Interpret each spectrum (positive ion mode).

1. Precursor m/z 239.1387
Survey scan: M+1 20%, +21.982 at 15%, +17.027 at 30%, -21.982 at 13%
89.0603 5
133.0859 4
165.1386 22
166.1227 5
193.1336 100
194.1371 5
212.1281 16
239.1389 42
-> The ion is C12H19N2O3+. Confidence 0.98. RT 3.9 min. Collision energy 35.
Peak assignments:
- 239.1389 = C12H19N2O3+ precursor
- 212.1281 = C11H18NO3+ loss of HCN
- 193.1336 = C11H17N2O+ loss of CH2O2
- 166.1227 = C10H16NO+ loss of C2H3NO2
- 165.1386 = C10H17N2+ loss of C2H2O3
Candidates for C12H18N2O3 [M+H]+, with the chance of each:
- 0.04 O=C(O)C1C2CNCC(C2)C2CCCC(=O)N21
- 0.04 2-amino-6-(2-formyl-5-methylpyrrol-1-yl)hexanoic acid, Cc1ccc(C=O)n1CCCCC(N)C(=O)O (in silico)
- 0.03 O=C(O)C1CC2(CN1)CC1(CCCC1)NC2=O
- 0.89 none of these

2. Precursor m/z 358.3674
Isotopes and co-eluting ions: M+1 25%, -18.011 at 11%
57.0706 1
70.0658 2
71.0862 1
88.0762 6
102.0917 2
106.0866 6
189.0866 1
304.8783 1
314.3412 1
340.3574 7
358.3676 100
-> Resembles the [M+H]+ spectrum of Lauryldiethanolamine (CCCCCCCCCCCCN(CCO)CCO, m/z 274.2741); the precursor differs by +C6H12. (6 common, 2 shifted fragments) Ion C22H48NO2+, neutral C22H47NO2. Treat the relationship as a lead only. RT 3.8 min. Collision energy 35.
Peak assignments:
- 358.3676 = C22H48NO2+ precursor
- 340.3574 = C22H46NO+ loss of H2O
- 106.0866 = C4H12NO2+
- 102.0917 = C5H12NO+
- 88.0762 = C4H10NO+
- 71.0862 = C5H11+
- 70.0658 = C4H8N+
- 57.0706 = C4H9+

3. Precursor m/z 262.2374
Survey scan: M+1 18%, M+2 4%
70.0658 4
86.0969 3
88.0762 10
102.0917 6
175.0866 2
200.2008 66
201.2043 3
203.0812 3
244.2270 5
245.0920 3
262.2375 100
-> The ion is C14H32NO3+. Likely class: Organonitrogen compounds. Confidence 1.00. RT 3.9 min. Collision energy 35.
Peak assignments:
- 262.2375 = C14H32NO3+ precursor
- 244.2270 = C14H30NO2+ loss of H2O
- 200.2008 = C12H26NO+ loss of C2H6O2
- 102.0917 = C5H12NO+ loss of C9H20O2
- 88.0762 = C4H10NO+ loss of C10H22O2
- 86.0969 = C5H12N+ loss of C9H20O3
- 70.0658 = C4H8N+ loss of C10H24O3

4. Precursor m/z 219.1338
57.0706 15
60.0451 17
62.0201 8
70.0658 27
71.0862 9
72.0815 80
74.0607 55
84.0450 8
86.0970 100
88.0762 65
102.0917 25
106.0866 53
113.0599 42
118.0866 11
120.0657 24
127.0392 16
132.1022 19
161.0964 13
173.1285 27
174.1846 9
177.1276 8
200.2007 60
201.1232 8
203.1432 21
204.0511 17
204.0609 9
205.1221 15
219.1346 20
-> Likely formula C9H18N2O4 ([M+H]+, ion C9H19N2O4+). Likely class: Carboxylic acids and derivatives. Confidence 0.95. RT 3.8 min. Collision energy 35.
Peak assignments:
- 219.1346 = C9H19N2O4+ precursor
- 201.1232 = C9H17N2O3+ loss of H2O
- 173.1285 = C8H17N2O2+ loss of CH2O2
- 132.1022 = C6H14NO2+ loss of C3H5NO2
- 127.0392 = C6H7O3+ loss of C3H12N2O
- 120.0657 = C4H10NO3+ loss of C5H9NO
- 118.0866 = C5H12NO2+ loss of C4H7NO2
- 113.0599 = C6H9O2+ loss of C3H10N2O2
- 106.0866 = C4H12NO2+ loss of C5H7NO2
- 102.0917 = C5H12NO+ loss of C4H7NO3
- 88.0762 = C4H10NO+ loss of C5H9NO3
- 86.0970 = C5H12N+ loss of C4H7NO4
- 84.0450 = C4H6NO+ loss of C5H13NO3
- 74.0607 = C3H8NO+ loss of C6H11NO3
- 72.0815 = C4H10N+ loss of C5H9NO4
- 71.0862 = C5H11+ loss of C4H8N2O4
- 70.0658 = C4H8N+ loss of C5H11NO4
- 60.0451 = C2H6NO+ loss of C7H13NO3
- 57.0706 = C4H9+ loss of C5H10N2O4

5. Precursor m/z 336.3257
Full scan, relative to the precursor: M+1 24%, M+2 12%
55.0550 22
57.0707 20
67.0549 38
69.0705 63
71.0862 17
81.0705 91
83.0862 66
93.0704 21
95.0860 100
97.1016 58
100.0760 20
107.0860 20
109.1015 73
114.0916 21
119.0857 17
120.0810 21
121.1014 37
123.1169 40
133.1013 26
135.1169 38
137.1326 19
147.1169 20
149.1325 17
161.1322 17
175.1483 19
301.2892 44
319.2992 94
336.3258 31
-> Likely formula C22H41NO ([M+H]+, ion C22H42NO+). Confidence 0.93. RT 3.8 min. Collision energy 35.
Peak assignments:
- 336.3258 = C22H42NO+ precursor
- 301.2892 = C22H37+ loss of H2O + NH3
- 175.1483 = C13H19+ loss of C9H23NO
- 161.1322 = C12H17+ loss of C10H25NO
- 149.1325 = C11H17+ loss of C11H25NO
- 147.1169 = C11H15+ loss of C11H27NO
- 137.1326 = C10H17+ loss of C12H25NO
- 135.1169 = C10H15+
- 133.1013 = C10H13+
- 123.1169 = C9H15+
- 121.1014 = C9H13+
- 120.0810 = C8H10N+
- 119.0857 = C9H11+
- 114.0916 = C6H12NO+
- 109.1015 = C8H13+
- 107.0860 = C8H11+
- 100.0760 = C5H10NO+
- 97.1016 = C7H13+
- 95.0860 = C7H11+
- 93.0704 = C7H9+
- 83.0862 = C6H11+
- 81.0705 = C6H9+
- 71.0862 = C5H11+
- 69.0705 = C5H9+
- 67.0549 = C5H7+
- 57.0707 = C4H9+
- 55.0550 = C4H7+

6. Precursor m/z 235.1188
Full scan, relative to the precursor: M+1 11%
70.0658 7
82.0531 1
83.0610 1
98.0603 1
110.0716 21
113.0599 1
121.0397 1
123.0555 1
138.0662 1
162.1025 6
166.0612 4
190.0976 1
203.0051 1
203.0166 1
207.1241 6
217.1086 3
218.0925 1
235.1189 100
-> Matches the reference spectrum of Cyclo(his-pro). Formula C11H14N4O2, ion [M+H]+, structure N12CCCC1C(=O)NC(Cc1cnc[nH]1)C2=O. Belongs to Organic acids and derivatives > Carboxylic acids and derivatives. RT 3.8 min. Collision energy 35.
Peak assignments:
- 235.1189 = C11H15N4O2+ precursor
- 217.1086 = C11H13N4O+ loss of H2O
- 207.1241 = C10H15N4O+ loss of CO
- 190.0976 = C10H12N3O+ loss of CH3NO
- 166.0612 = C7H8N3O2+ loss of C4H7N
- 162.1025 = C9H12N3+ loss of C2H3NO2
- 138.0662 = C6H8N3O+ loss of C5H7NO
- 110.0716 = C5H8N3+ loss of C6H7NO2
- 70.0658 = C4H8N+ loss of C7H7N3O2

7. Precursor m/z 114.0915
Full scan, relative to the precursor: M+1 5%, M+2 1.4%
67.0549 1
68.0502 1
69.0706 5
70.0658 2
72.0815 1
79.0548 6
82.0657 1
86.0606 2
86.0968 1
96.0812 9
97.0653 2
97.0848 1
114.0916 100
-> The ion is C6H12NO+. Confidence 0.99. RT 3.8 min. Collision energy 35.
Peak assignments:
- 114.0916 = C6H12NO+ precursor
- 97.0653 = C6H9O+ loss of NH3
- 96.0812 = C6H10N+ loss of H2O
- 86.0968 = C5H12N+ loss of CO
- 86.0606 = C4H8NO+ loss of C2H4
- 82.0657 = C5H8N+ loss of CH4O
- 79.0548 = C6H7+ loss of H2O + NH3
- 72.0815 = C4H10N+ loss of C2H2O
- 70.0658 = C4H8N+ loss of C2H4O
- 69.0706 = C5H9+ loss of CH3NO
- 68.0502 = C4H6N+ loss of C2H6O
- 67.0549 = C5H7+ loss of CH5NO

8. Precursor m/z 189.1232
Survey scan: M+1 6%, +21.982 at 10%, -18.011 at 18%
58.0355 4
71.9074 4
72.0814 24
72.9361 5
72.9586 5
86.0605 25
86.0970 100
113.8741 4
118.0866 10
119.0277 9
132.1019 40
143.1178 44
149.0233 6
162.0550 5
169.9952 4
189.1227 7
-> Likely formula C8H16N2O3 ([M+H]+, ion C8H17N2O3+). Likely class: Carboxylic acids and derivatives. Confidence 0.93. RT 3.9 min. Collision energy 35.
Peak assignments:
- 189.1227 = C8H17N2O3+ precursor
- 143.1178 = C7H15N2O+ loss of CH2O2
- 132.1019 = C6H14NO2+ loss of C2H3NO
- 118.0866 = C5H12NO2+ loss of C3H5NO
- 86.0970 = C5H12N+ loss of C3H5NO3
- 86.0605 = C4H8NO+ loss of C4H9NO2
- 72.0814 = C4H10N+ loss of C4H7NO3
Candidates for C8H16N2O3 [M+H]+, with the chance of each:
- 0.13 Gly-Ile, CCC(C)C(NC(=O)CN)C(=O)O
- 0.12 Gly-Leu, CC(C)CC(NC(=O)CN)C(=O)O
- 0.75 none of these

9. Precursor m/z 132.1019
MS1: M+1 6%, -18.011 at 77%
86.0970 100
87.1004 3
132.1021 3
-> Likely formula C6H13NO2 ([M+H]+, ion C6H14NO2+). Likely class: Carboxylic acids and derivatives. Confidence 0.99. RT 3.9 min. Collision energy 35.
Peak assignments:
- 132.1021 = C6H14NO2+ precursor
- 86.0970 = C5H12N+ loss of CH2O2
Candidates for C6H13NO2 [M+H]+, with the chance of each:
- 0.28 Leucine, CC(C)CC(N)C(=O)O
- 0.08 Isoleucine, CCC(C)C(N)C(=O)O
- 0.64 none of these

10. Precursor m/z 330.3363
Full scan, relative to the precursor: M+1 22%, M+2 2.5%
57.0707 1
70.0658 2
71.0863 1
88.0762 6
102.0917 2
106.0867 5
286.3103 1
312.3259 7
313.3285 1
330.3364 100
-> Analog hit: Lauryldiethanolamine | CCCCCCCCCCCCN(CCO)CCO | [M+H]+ | delta +56.0626 | +C4H8. (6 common, 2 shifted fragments) Likely C20H43NO2, observed as [M+H]+. Likely change: C4H8 more (longer chain). The scaffold is a hypothesis. RT 3.8 min. Collision energy 35.
Peak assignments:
- 330.3364 = C20H44NO2+ precursor
- 312.3259 = C20H42NO+ loss of H2O
- 286.3103 = C18H40NO+ loss of C2H4O
- 106.0867 = C4H12NO2+
- 102.0917 = C5H12NO+
- 88.0762 = C4H10NO+
- 71.0863 = C5H11+
- 70.0658 = C4H8N+
- 57.0707 = C4H9+

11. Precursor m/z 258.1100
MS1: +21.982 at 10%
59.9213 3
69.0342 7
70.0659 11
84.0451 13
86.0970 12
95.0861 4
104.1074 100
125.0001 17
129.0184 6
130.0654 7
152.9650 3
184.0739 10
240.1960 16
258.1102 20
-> The ion is C8H21NO6P+. Likely class: Glycerophospholipids. Confidence 1.00. RT 3.8 min. Collision energy 35.
Peak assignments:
- 258.1102 = C8H21NO6P+ precursor
- 184.0739 = C5H15NO4P+ loss of C3H6O2
- 125.0001 = C2H6O4P+ loss of C6H15NO2
- 104.1074 = C5H14NO+ loss of C3H7O5P
- 86.0970 = C5H12N+ loss of C3H9O6P
- 84.0451 = C4H6NO+ loss of C4H15O5P
- 70.0659 = C4H8N+ loss of C4H13O6P
- 69.0342 = C4H5O+ loss of C4H16NO5P

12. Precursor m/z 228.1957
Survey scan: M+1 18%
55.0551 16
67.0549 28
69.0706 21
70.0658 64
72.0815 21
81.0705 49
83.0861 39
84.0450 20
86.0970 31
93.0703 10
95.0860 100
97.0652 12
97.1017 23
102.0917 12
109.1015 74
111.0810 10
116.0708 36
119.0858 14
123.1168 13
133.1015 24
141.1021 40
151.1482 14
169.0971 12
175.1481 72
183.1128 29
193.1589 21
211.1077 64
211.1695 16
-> The ion is C13H26NO2+. Confidence 0.99. RT 3.7 min. Collision energy 35.
Peak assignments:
- 211.1695 = C13H23O2+ loss of NH3
- 193.1589 = C13H21O+ loss of H2O + NH3
- 175.1481 = C13H19+ loss of 2 H2O + NH3
- 151.1482 = C11H19+ loss of C2H7NO2
- 133.1015 = C10H13+ loss of C3H13NO2
- 123.1168 = C9H15+ loss of C4H11NO2
- 119.0858 = C9H11+ loss of C4H15NO2
- 111.0810 = C7H11O+ loss of C6H15NO
- 109.1015 = C8H13+ loss of C5H13NO2
- 97.1017 = C7H13+ loss of C6H13NO2
- 97.0652 = C6H9O+ loss of C7H17NO
- 95.0860 = C7H11+ loss of C6H15NO2
- 93.0703 = C7H9+ loss of C6H17NO2
- 83.0861 = C6H11+ loss of C7H15NO2
- 81.0705 = C6H9+ loss of C7H17NO2
- 69.0706 = C5H9+ loss of C8H17NO2
- 67.0549 = C5H7+ loss of C8H19NO2
- 55.0551 = C4H7+ loss of C9H19NO2

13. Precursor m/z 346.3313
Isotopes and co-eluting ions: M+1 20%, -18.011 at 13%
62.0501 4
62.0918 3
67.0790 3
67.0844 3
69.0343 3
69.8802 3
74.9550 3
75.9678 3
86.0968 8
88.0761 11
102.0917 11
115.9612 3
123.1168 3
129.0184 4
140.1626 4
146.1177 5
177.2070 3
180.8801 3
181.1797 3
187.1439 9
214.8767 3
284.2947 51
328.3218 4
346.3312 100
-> The ion is C20H44NO3+. Confidence 0.93. RT 3.9 min. Collision energy 35.
Peak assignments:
- 346.3312 = C20H44NO3+ precursor
- 328.3218 = C20H42NO2+ loss of H2O
- 284.2947 = C18H38NO+ loss of C2H6O2
- 146.1177 = C7H16NO2+
- 123.1168 = C9H15+
- 102.0917 = C5H12NO+
- 88.0761 = C4H10NO+
- 86.0968 = C5H12N+
- 69.0343 = C4H5O+
Candidates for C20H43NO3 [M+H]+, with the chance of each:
- 0.04 2-[2-(2-hydroxyethoxy)ethyl-tetradecylamino]ethanol, CCCCCCCCCCCCCCN(CCO)CCOCCO
- 0.03 3-[2-hydroxyhexadecyl(methyl)amino]propane-1,2-diol, CCCCCCCCCCCCCCC(O)CN(C)CC(O)CO
- 0.03 7-[[bis(2-hydroxyethyl)amino]methyl]pentadecan-7-ol, CCCCCCCCC(O)(CCCCCC)CN(CCO)CCO
- 0.90 none of these

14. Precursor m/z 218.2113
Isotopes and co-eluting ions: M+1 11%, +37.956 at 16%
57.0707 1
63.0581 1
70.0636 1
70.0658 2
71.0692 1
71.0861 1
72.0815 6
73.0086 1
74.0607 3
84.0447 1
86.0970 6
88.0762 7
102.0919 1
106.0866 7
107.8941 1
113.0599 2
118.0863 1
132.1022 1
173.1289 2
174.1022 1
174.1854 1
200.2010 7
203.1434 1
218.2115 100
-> Likely formula C12H27NO2 ([M+H]+, ion C12H28NO2+). Confidence 0.74. RT 3.8 min. Collision energy 35.
Peak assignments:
- 218.2115 = C12H28NO2+ precursor
- 200.2010 = C12H26NO+ loss of H2O
- 174.1854 = C10H24NO+ loss of C2H4O
- 132.1022 = C6H14NO2+ loss of C6H14
- 118.0863 = C5H12NO2+ loss of C7H16
- 106.0866 = C4H12NO2+ loss of C8H16
- 102.0919 = C5H12NO+ loss of C7H16O
- 88.0762 = C4H10NO+ loss of C8H18O
- 86.0970 = C5H12N+ loss of C7H16O2
- 74.0607 = C3H8NO+ loss of C9H20O
- 72.0815 = C4H10N+ loss of C8H18O2
- 71.0861 = C5H11+ loss of C7H17NO2
- 70.0658 = C4H8N+ loss of C8H20O2
- 57.0707 = C4H9+ loss of C8H19NO2
Candidates, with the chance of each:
- 0.11 2-[2-hydroxyethyl(octyl)amino]ethanol, CCCCCCCCN(CCO)CCO as [M+H]+
- 0.05 Dodecanoic acid, CCCCCCCCCCCC(=O)O as [M+NH4]+
- 0.84 none of these

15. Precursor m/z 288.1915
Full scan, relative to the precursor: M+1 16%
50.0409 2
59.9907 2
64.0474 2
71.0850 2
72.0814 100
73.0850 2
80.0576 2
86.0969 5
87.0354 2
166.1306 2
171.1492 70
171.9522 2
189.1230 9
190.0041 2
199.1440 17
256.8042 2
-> Likely formula C13H25N3O4 ([M+H]+, ion C13H26N3O4+). Confidence 0.98. RT 3.9 min. Collision energy 35.
Peak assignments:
- 199.1440 = C10H19N2O2+ loss of C3H7NO2
- 189.1230 = C8H17N2O3+ loss of C5H9NO
- 171.1492 = C9H19N2O+ loss of C4H7NO3
- 86.0969 = C5H12N+
- 72.0814 = C4H10N+
Candidates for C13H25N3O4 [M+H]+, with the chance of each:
- 0.27 Val-Val-Ala, CC(NC(=O)C(NC(=O)C(N)C(C)C)C(C)C)C(=O)O
- 0.07 Val-Ala-Val, CC(NC(=O)C(N)C(C)C)C(=O)NC(C(=O)O)C(C)C
- 0.66 none of these

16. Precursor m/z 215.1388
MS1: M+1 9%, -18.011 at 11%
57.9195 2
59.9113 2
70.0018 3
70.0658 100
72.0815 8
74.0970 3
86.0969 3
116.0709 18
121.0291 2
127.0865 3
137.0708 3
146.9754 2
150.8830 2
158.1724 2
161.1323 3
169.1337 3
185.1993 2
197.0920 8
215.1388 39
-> Formula C10H18N2O3, ion [M+H]+. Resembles H-Pro-Val-OH (CC(C)C(NC(=O)C1CCCN1)C(=O)O) but not peak for peak; possibly an isomer. (Organic acids and derivatives > Carboxylic acids and derivatives). RT 3.8 min. Collision energy 35.
Peak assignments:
- 215.1388 = C10H19N2O3+ precursor
- 169.1337 = C9H17N2O+ loss of CH2O2
- 116.0709 = C5H10NO2+ loss of C5H9NO
- 86.0969 = C5H12N+ loss of C5H7NO3
- 74.0970 = C4H12N+ loss of C6H7NO3
- 72.0815 = C4H10N+ loss of C6H9NO3
- 70.0658 = C4H8N+ loss of C6H11NO3

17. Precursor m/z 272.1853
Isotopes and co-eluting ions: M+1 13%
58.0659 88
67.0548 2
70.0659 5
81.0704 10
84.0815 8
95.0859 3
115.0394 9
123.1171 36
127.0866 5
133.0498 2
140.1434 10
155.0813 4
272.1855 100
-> Likely formula C14H25NO4 ([M+H]+, ion C14H26NO4+). Likely class: Fatty Acyls. Confidence 0.96. RT 3.8 min. Collision energy 35.
Peak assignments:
- 272.1855 = C14H26NO4+ precursor
- 140.1434 = C9H18N+ loss of C5H8O4
- 123.1171 = C9H15+ loss of C5H11NO4
- 115.0394 = C5H7O3+ loss of C9H19NO
- 84.0815 = C5H10N+ loss of C9H16O4
- 81.0704 = C6H9+ loss of C8H17NO4
- 70.0659 = C4H8N+
- 58.0659 = C3H8N+
Candidates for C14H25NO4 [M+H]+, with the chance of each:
- 0.25 COC(=O)CCC(=O)OC1CC(C)(C)NC(C)(C)C1
- 0.23 CC1(C)CC(OC(=O)CCCC(=O)O)CC(C)(C)N1
- 0.04 CC(CC(=O)OC1CC(C)(C)NC(C)(C)C1)C(=O)O
- 0.48 none of these

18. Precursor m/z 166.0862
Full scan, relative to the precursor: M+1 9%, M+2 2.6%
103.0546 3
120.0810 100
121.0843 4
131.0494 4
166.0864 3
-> C9H11NO2, seen as [M+H]+. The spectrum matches Phenylalanine, NC(Cc1ccccc1)C(=O)O (MSI level 2). Class: Organic acids and derivatives / Carboxylic acids and derivatives. RT 3.8 min. Collision energy 35.
Peak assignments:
- 166.0864 = C9H12NO2+ precursor
- 131.0494 = C9H7O+ loss of H2O + NH3
- 120.0810 = C8H10N+ loss of CH2O2
- 103.0546 = C8H7+ loss of CH5NO2

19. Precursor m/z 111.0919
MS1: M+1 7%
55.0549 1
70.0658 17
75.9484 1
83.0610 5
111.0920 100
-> The ion is C6H11N2+. Confidence 0.93. RT 3.8 min. Collision energy 35.
Peak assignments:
- 111.0920 = C6H11N2+ precursor
- 83.0610 = C4H7N2+ loss of C2H4
- 70.0658 = C4H8N+ loss of C2H3N
- 55.0549 = C4H7+ loss of C2H4N2

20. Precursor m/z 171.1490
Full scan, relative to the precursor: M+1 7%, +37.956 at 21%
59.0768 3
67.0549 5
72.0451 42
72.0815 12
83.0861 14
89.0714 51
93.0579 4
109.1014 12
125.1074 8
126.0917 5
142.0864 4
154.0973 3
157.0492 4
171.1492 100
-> The ion is C9H19N2O+. Confidence 1.00. RT 3.9 min. Collision energy 35.
Peak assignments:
- 171.1492 = C9H19N2O+ precursor
- 126.0917 = C7H12NO+ loss of C2H7N
- 125.1074 = C7H13N2+ loss of C2H6O
- 109.1014 = C8H13+ loss of CH6N2O
- 89.0714 = C3H9N2O+ loss of C6H10
- 83.0861 = C6H11+ loss of C3H8N2O
- 72.0815 = C4H10N+ loss of C5H9NO
- 72.0451 = C3H6NO+ loss of C6H13N
- 67.0549 = C5H7+ loss of C4H12N2O

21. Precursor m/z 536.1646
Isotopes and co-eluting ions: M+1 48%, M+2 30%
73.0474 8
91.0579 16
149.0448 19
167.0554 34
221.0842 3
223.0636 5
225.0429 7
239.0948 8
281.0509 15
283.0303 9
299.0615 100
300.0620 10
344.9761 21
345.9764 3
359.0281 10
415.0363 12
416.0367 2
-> Unknown. RT 3.9 min. Collision energy 35.

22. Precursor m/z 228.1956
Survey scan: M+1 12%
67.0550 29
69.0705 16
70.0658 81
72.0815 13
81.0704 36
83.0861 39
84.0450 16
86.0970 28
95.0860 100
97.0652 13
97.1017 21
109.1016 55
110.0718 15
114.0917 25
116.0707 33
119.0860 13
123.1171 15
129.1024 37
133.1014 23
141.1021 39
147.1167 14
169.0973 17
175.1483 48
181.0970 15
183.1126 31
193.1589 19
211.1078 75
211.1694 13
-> The ion is C13H26NO2+. Confidence 0.99. RT 3.9 min. Collision energy 35.
Peak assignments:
- 211.1694 = C13H23O2+ loss of NH3
- 193.1589 = C13H21O+ loss of H2O + NH3
- 175.1483 = C13H19+ loss of 2 H2O + NH3
- 147.1167 = C11H15+ loss of C2H11NO2
- 133.1014 = C10H13+ loss of C3H13NO2
- 123.1171 = C9H15+ loss of C4H11NO2
- 119.0860 = C9H11+ loss of C4H15NO2
- 116.0707 = C5H10NO2+ loss of C8H16
- 114.0917 = C6H12NO+ loss of C7H14O
- 109.1016 = C8H13+ loss of C5H13NO2
- 97.1017 = C7H13+ loss of C6H13NO2
- 97.0652 = C6H9O+ loss of C7H17NO
- 95.0860 = C7H11+ loss of C6H15NO2
- 86.0970 = C5H12N+ loss of C8H14O2
- 84.0450 = C4H6NO+ loss of C9H20O
- 83.0861 = C6H11+ loss of C7H15NO2
- 81.0704 = C6H9+ loss of C7H17NO2
- 72.0815 = C4H10N+ loss of C9H16O2
- 70.0658 = C4H8N+ loss of C9H18O2
- 69.0705 = C5H9+ loss of C8H17NO2
- 67.0550 = C5H7+ loss of C8H19NO2

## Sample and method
Organism or sample type: Bacteroides fragilis
Instrument: Thermo Q-Exactive HF
Material: microbial cells
Time: 24 h
Treatment: 13C-labelled inulin tracer
Method: HILIC-HRMS
Strain: ATCC 25285
Run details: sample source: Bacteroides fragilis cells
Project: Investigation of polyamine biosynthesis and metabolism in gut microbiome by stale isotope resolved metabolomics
